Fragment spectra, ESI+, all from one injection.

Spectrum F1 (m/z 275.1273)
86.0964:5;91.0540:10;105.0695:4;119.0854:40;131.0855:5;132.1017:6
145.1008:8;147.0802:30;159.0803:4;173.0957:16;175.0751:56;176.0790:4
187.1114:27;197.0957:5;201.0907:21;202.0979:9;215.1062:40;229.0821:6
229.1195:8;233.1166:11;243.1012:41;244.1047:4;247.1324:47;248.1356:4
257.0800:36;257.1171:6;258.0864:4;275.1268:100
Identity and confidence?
Ion formula C16H19O4+; adduct and structure open. Retention 3.3 min.
Peak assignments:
m/z 91.0540 C7H7+
m/z 105.0695 C8H9+
m/z 119.0854 C9H11+
m/z 131.0855 C10H11+
m/z 145.1008 C11H13+
m/z 147.0802 C10H11O+
m/z 159.0803 C11H11O+
m/z 173.0957 C12H13O+
m/z 175.0751 C11H11O2+
m/z 187.1114 C13H15O+
m/z 197.0957 C14H13O+
m/z 201.0907 C13H13O2+
m/z 202.0979 C13H14O2+•
m/z 215.1062 C14H15O2+
m/z 233.1166 C14H17O3+
m/z 243.1012 C15H15O3+
m/z 247.1324 C15H19O3+
m/z 257.1171 C16H17O3+
m/z 275.1268 C16H19O4+ (precursor)

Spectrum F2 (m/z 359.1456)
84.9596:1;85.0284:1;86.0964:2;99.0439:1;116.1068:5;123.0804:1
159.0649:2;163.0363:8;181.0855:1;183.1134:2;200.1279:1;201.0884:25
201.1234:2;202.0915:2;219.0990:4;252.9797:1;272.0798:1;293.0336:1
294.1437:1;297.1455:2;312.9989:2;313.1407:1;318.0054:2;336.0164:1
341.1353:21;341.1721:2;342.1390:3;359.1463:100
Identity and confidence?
C18H24NaO6+; most likely C18H24O6 as [M+Na]+. No structure assigned. Retention 3.1 min.
Peak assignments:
m/z 85.0284 C4H5O2+
m/z 99.0439 C5H7O2+
m/z 123.0804 C8H11O+
m/z 159.0649 C7H11O4+
m/z 163.0363 C7H8NaO3+
m/z 181.0855 C10H13O3+
m/z 201.0884 C11H14NaO2+
m/z 219.0990 C11H16NaO3+
m/z 297.1455 C17H22NaO3+
m/z 313.1407 C17H22NaO4+
m/z 341.1353 C18H22NaO5+
m/z 359.1463 C18H24NaO6+ (precursor)

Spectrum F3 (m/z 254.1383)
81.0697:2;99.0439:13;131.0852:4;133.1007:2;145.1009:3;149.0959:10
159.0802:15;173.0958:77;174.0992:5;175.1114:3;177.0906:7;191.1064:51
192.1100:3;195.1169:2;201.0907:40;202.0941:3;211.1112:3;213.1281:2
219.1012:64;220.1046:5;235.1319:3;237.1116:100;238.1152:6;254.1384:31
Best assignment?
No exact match. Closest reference: Ambrosic acid, C=C(C(=O)O)C1CC2(C)C(=O)CCC23OC1CC3C ([M+NH4]+ 282.1700), shifted by -28.0313 (-C2H4). Ion C13H20NO4+, neutral C13H16O4. The link is tentative. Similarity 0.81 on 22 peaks. Retention 3.3 min.
Peak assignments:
m/z 81.0697 C6H9+
m/z 99.0439 C5H7O2+
m/z 131.0852 C10H11+
m/z 133.1007 C10H13+
m/z 145.1009 C11H13+
m/z 149.0959 C10H13O+
m/z 159.0802 C11H11O+
m/z 173.0958 C12H13O+
m/z 175.1114 C12H15O+
m/z 177.0906 C11H13O2+
m/z 191.1064 C12H15O2+
m/z 201.0907 C13H13O2+
m/z 219.1012 C13H15O3+
m/z 237.1116 C13H17O4+
m/z 254.1384 C13H20NO4+ (precursor)

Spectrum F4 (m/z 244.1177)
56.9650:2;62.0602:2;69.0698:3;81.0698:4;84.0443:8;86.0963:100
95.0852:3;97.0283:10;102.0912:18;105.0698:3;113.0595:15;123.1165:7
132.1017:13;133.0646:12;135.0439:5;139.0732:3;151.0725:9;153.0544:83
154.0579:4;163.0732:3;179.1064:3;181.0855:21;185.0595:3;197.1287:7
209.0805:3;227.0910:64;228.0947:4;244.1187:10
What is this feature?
Ion formula C11H18NO5+; adduct and structure open. Retention 2.5 min.
Peak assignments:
m/z 81.0698 C6H9+
m/z 97.0283 C5H5O2+
m/z 113.0595 C6H9O2+
m/z 123.1165 C9H15+
m/z 133.0646 C9H9O+
m/z 135.0439 C8H7O2+
m/z 153.0544 C8H9O3+
m/z 181.0855 C10H13O3+
m/z 227.0910 C11H15O5+
m/z 244.1187 C11H18NO5+ (precursor)

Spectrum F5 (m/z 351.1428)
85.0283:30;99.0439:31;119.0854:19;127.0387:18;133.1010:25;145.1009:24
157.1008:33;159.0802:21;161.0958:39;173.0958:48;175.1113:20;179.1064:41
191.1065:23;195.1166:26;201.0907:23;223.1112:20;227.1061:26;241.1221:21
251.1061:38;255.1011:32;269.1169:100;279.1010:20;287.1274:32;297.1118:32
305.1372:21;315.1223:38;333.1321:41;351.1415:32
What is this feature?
C18H23O7+; most likely C18H22O7 as [M+H]+. No structure assigned. Retention 3.6 min.
Peak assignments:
m/z 85.0283 C4H5O2+
m/z 99.0439 C5H7O2+
m/z 119.0854 C9H11+
m/z 127.0387 C6H7O3+
m/z 133.1010 C10H13+
m/z 145.1009 C11H13+
m/z 157.1008 C12H13+
m/z 159.0802 C11H11O+
m/z 161.0958 C11H13O+
m/z 173.0958 C12H13O+
m/z 175.1113 C12H15O+
m/z 179.1064 C11H15O2+
m/z 191.1065 C12H15O2+
m/z 195.1166 C15H15+
m/z 201.0907 C13H13O2+
m/z 223.1112 C16H15O+
m/z 227.1061 C15H15O2+
m/z 241.1221 C16H17O2+
m/z 251.1061 C17H15O2+
m/z 255.1011 C16H15O3+
m/z 269.1169 C17H17O3+
m/z 279.1010 C18H15O3+
m/z 287.1274 C17H19O4+
m/z 297.1118 C18H17O4+
m/z 305.1372 C17H21O5+
m/z 315.1223 C18H19O5+
m/z 333.1321 C18H21O6+
m/z 351.1415 C18H23O7+ (precursor)

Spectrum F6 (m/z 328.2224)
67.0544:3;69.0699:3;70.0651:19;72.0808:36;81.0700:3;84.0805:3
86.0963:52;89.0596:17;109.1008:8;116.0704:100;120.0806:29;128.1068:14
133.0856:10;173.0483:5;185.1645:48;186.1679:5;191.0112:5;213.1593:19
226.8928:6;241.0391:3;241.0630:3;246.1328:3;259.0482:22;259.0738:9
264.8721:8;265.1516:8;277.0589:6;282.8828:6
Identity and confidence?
C16H30N3O4+; most likely C16H29N3O4 as [M+H]+. No structure assigned. Class: Carboxylic acids and derivatives. Retention 2.3 min.
Peak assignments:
m/z 70.0651 C4H8N+
m/z 72.0808 C4H10N+
m/z 86.0963 C5H12N+
m/z 109.1008 C8H13+
m/z 116.0704 C5H10NO2+
m/z 120.0806 C8H10N+
m/z 128.1068 C7H14NO+
m/z 185.1645 C10H21N2O+
m/z 213.1593 C11H21N2O2+

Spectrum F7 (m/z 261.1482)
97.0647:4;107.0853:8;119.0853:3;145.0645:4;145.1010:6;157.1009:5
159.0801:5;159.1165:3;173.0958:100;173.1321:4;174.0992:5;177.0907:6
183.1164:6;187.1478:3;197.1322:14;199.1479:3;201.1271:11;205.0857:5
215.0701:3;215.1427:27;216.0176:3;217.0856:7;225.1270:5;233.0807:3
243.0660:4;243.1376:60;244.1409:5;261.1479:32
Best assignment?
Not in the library, but it fragments like Terrecyclic Acid (C=C1C(=O)CC2C3CCC(C(=O)O)C12CC3(C)C) offset by +12.0000 = +C. Ion C16H21O3+, neutral C16H20O3. The formula is firmer than the structure. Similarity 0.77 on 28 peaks. Retention 3.9 min.
Peak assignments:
m/z 107.0853 C8H11+
m/z 119.0853 C9H11+
m/z 145.0645 C10H9O+
m/z 145.1010 C11H13+
m/z 157.1009 C12H13+
m/z 159.0801 C11H11O+
m/z 159.1165 C12H15+
m/z 173.0958 C12H13O+
m/z 173.1321 C13H17+
m/z 177.0907 C11H13O2+
m/z 183.1164 C14H15+
m/z 187.1478 C14H19+
m/z 197.1322 C15H17+
m/z 199.1479 C15H19+
m/z 201.1271 C14H17O+
m/z 205.0857 C12H13O3+
m/z 215.1427 C15H19O+
m/z 225.1270 C16H17O+
m/z 243.1376 C16H19O2+
m/z 261.1479 C16H21O3+ (precursor)

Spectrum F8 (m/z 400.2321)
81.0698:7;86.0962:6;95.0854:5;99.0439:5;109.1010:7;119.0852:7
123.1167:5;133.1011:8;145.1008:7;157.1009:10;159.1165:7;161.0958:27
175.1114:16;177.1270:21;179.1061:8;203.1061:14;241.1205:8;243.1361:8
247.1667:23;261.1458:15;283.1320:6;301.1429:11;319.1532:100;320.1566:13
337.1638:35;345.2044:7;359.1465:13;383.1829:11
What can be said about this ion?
C20H34NO7+; most likely C20H30O7 as [M+NH4]+. No structure assigned. Retention 3.7 min.
Peak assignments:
m/z 81.0698 C6H9+
m/z 95.0854 C7H11+
m/z 99.0439 C5H7O2+
m/z 109.1010 C8H13+
m/z 119.0852 C9H11+
m/z 123.1167 C9H15+
m/z 133.1011 C10H13+
m/z 145.1008 C11H13+
m/z 157.1009 C12H13+
m/z 159.1165 C12H15+
m/z 161.0958 C11H13O+
m/z 175.1114 C12H15O+
m/z 177.1270 C12H17O+
m/z 179.1061 C11H15O2+
m/z 203.1061 C13H15O2+
m/z 283.1320 C18H19O3+
m/z 301.1429 C18H21O4+
m/z 319.1532 C18H23O5+
m/z 337.1638 C18H25O6+

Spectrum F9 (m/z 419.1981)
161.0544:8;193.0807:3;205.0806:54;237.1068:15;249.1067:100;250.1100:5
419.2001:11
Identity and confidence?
No confident match or formula. Retention 2.3 min.

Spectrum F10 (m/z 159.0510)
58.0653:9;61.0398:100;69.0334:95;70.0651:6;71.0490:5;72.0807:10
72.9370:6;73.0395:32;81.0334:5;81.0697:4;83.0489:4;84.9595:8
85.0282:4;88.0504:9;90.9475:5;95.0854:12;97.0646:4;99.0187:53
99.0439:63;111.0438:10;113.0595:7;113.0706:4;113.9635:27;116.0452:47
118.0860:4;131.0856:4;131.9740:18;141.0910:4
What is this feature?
C4H7N4O3+; most likely C4H6N4O3 as [M+H]+. No structure assigned. Retention 0.3 min.
Peak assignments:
m/z 73.0395 C2H5N2O+
m/z 99.0187 C3H3N2O2+
m/z 116.0452 C3H6N3O2+
Candidates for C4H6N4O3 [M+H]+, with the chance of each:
46% Allantoin, NC(=O)NC1N=C(O)N=C1O
6% 6-amino-5-nitroso-1,3-diazinane-2,4-dione, NC1NC(=O)NC(=O)C1N=O
4% (5-hydroxy-2-oxo-1H-imidazol-3-yl)urea, NC(=O)Nn1cc(O)[nH]c1=O
44% not listed

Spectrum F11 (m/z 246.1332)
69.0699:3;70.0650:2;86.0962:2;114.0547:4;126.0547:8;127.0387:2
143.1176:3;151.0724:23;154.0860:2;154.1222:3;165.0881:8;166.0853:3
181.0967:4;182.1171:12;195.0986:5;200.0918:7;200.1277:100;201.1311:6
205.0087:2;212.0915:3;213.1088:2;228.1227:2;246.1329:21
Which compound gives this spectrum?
Ion formula C11H20NO5+; adduct and structure open. Class: Carboxylic acids and derivatives. Retention 0.5 min.
Peak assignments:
m/z 126.0547 C6H8NO2+
m/z 182.1171 C10H16NO2+
m/z 200.0918 C9H14NO4+
m/z 200.1277 C10H18NO3+
m/z 246.1329 C11H20NO5+ (precursor)

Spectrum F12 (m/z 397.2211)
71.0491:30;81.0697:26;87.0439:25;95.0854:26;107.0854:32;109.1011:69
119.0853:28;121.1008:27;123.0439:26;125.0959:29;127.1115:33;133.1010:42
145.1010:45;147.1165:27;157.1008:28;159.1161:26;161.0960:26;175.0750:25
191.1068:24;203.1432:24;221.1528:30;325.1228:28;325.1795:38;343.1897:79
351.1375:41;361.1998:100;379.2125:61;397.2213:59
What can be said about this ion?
Ion formula C21H33O7+; adduct and structure open. Retention 3.4 min.
Peak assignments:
m/z 71.0491 C4H7O+
m/z 81.0697 C6H9+
m/z 87.0439 C4H7O2+
m/z 95.0854 C7H11+
m/z 107.0854 C8H11+
m/z 109.1011 C8H13+
m/z 119.0853 C9H11+
m/z 123.0439 C7H7O2+
m/z 125.0959 C8H13O+
m/z 127.1115 C8H15O+
m/z 133.1010 C10H13+
m/z 145.1010 C11H13+
m/z 147.1165 C11H15+
m/z 157.1008 C12H13+
m/z 159.1161 C12H15+
m/z 161.0960 C11H13O+
m/z 175.0750 C11H11O2+
m/z 191.1068 C12H15O2+
m/z 203.1432 C14H19O+
m/z 221.1528 C14H21O2+
m/z 325.1795 C21H25O3+
m/z 343.1897 C21H27O4+
m/z 361.1998 C21H29O5+
m/z 397.2213 C21H33O7+ (precursor)

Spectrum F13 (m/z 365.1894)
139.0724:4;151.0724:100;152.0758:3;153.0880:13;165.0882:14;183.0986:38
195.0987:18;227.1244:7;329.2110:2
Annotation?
Not annotated. Retention 0.6 min.

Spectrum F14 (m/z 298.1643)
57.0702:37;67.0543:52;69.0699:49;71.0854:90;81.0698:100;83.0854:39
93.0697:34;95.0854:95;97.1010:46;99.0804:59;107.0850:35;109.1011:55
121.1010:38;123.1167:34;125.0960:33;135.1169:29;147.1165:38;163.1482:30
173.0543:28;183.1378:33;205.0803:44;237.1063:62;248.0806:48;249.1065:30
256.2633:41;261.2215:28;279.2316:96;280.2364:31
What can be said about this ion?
Ion formula C15H24NO5+; adduct and structure open. Retention 2.3 min.
Peak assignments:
m/z 57.0702 C4H9+
m/z 67.0543 C5H7+
m/z 69.0699 C5H9+
m/z 71.0854 C5H11+
m/z 81.0698 C6H9+
m/z 83.0854 C6H11+
m/z 93.0697 C7H9+
m/z 95.0854 C7H11+
m/z 97.1010 C7H13+
m/z 99.0804 C6H11O+
m/z 107.0850 C8H11+
m/z 109.1011 C8H13+
m/z 123.1167 C9H15+
m/z 125.0960 C8H13O+
m/z 135.1169 C10H15+
m/z 147.1165 C11H15+
m/z 163.1482 C12H19+
m/z 183.1378 C11H19O2+

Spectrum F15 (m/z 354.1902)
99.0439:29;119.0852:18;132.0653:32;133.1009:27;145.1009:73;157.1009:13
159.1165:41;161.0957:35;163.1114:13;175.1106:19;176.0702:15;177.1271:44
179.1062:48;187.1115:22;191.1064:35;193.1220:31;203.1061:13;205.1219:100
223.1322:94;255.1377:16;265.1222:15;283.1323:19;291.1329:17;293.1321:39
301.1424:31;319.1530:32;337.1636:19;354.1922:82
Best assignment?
Ion formula C18H28NO6+; adduct and structure open. Retention 3.4 min.
Peak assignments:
m/z 99.0439 C5H7O2+
m/z 119.0852 C9H11+
m/z 132.0653 C5H10NO3+
m/z 133.1009 C10H13+
m/z 145.1009 C11H13+
m/z 157.1009 C12H13+
m/z 159.1165 C12H15+
m/z 161.0957 C11H13O+
m/z 163.1114 C11H15O+
m/z 175.1106 C12H15O+
m/z 176.0702 C10H10NO2+
m/z 177.1271 C12H17O+
m/z 179.1062 C11H15O2+
m/z 187.1115 C13H15O+
m/z 191.1064 C12H15O2+
m/z 193.1220 C12H17O2+
m/z 203.1061 C13H15O2+
m/z 205.1219 C13H17O2+
m/z 223.1322 C13H19O3+
m/z 255.1377 C17H19O2+
m/z 265.1222 C18H17O2+
m/z 283.1323 C18H19O3+
m/z 301.1424 C18H21O4+
m/z 319.1530 C18H23O5+
m/z 337.1636 C18H25O6+
m/z 354.1922 C18H28NO6+ (precursor)

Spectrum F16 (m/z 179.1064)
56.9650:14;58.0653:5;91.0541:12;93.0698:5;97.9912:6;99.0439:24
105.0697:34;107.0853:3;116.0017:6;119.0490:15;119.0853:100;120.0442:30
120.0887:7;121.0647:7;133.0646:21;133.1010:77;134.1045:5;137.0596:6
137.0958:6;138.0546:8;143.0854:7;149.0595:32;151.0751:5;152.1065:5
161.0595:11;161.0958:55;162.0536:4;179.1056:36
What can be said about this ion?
Ion formula C11H15O2+; adduct and structure open. Retention 3.6 min.
Peak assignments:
m/z 91.0541 C7H7+
m/z 93.0698 C7H9+
m/z 99.0439 C5H7O2+
m/z 105.0697 C8H9+
m/z 119.0490 C8H7O+
m/z 119.0853 C9H11+
m/z 121.0647 C8H9O+
m/z 133.0646 C9H9O+
m/z 133.1010 C10H13+
m/z 137.0596 C8H9O2+
m/z 137.0958 C9H13O+
m/z 143.0854 C11H11+
m/z 149.0595 C9H9O2+
m/z 151.0751 C9H11O2+
m/z 161.0958 C11H13O+
m/z 179.1056 C11H15O2+ (precursor)

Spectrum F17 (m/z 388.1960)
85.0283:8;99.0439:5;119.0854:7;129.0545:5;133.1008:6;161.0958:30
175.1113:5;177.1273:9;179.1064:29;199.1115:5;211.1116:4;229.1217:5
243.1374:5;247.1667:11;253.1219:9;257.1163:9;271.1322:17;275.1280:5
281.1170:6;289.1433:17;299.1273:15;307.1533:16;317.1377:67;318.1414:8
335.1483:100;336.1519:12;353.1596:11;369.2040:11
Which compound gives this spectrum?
C18H30NO8+; most likely C18H26O8 as [M+NH4]+. No structure assigned. Retention 3.8 min.
Peak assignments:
m/z 85.0283 C4H5O2+
m/z 99.0439 C5H7O2+
m/z 119.0854 C9H11+
m/z 129.0545 C6H9O3+
m/z 133.1008 C10H13+
m/z 161.0958 C11H13O+
m/z 175.1113 C12H15O+
m/z 177.1273 C12H17O+
m/z 179.1064 C11H15O2+
m/z 199.1115 C14H15O+
m/z 211.1116 C15H15O+
m/z 229.1217 C15H17O2+
m/z 243.1374 C16H19O2+
m/z 253.1219 C17H17O2+
m/z 257.1163 C16H17O3+
m/z 271.1322 C17H19O3+
m/z 275.1280 C16H19O4+
m/z 289.1433 C17H21O4+
m/z 299.1273 C18H19O4+
m/z 307.1533 C17H23O5+
m/z 317.1377 C18H21O5+
m/z 335.1483 C18H23O6+
m/z 353.1596 C18H25O7+

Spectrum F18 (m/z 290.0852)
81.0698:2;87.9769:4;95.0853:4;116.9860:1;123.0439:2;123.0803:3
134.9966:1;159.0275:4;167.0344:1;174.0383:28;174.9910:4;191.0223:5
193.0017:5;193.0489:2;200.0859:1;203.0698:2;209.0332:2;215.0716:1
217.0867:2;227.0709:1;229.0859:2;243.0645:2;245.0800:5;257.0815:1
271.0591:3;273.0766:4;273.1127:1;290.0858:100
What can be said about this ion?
C10H13N5NaO4+; most likely C10H13N5O4 as [M+Na]+. No structure assigned. Retention 0.4 min.
Peak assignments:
m/z 81.0698 C6H9+
m/z 95.0853 C7H11+
m/z 123.0439 C7H7O2+
m/z 159.0275 C5H4N4NaO+
m/z 174.0383 C5H5N5NaO+
m/z 290.0858 C10H13N5NaO4+ (precursor)

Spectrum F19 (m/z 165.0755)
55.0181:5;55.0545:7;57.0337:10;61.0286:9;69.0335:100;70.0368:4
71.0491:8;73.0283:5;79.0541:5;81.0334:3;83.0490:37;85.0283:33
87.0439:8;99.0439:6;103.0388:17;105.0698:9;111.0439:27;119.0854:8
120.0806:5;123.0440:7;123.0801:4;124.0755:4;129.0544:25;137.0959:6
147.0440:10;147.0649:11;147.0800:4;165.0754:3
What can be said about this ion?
Ion formula C6H13O5+; adduct and structure open. Class: Organooxygen compounds. Retention 3.3 min.
Peak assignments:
m/z 55.0181 C3H3O+
m/z 55.0545 C4H7+
m/z 57.0337 C3H5O+
m/z 61.0286 C2H5O2+
m/z 69.0335 C4H5O+
m/z 71.0491 C4H7O+
m/z 73.0283 C3H5O2+
m/z 83.0490 C5H7O+
m/z 85.0283 C4H5O2+
m/z 87.0439 C4H7O2+
m/z 99.0439 C5H7O2+
m/z 103.0388 C4H7O3+
m/z 111.0439 C6H7O2+
m/z 129.0544 C6H9O3+
m/z 147.0649 C6H11O4+
m/z 165.0754 C6H13O5+ (precursor)

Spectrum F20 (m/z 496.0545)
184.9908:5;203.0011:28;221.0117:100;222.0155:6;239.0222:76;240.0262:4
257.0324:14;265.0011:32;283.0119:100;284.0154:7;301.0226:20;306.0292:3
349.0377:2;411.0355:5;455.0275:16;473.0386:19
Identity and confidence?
No annotation. Retention 1.7 min.

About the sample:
Species: Alternaria
Acquired on: Q Exactive
Study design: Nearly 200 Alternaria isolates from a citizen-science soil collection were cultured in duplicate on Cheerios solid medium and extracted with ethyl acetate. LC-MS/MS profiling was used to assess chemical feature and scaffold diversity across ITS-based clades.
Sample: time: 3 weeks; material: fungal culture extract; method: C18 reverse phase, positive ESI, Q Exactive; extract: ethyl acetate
Study: Chemical and Genetic Fungal Diversity
MassIVE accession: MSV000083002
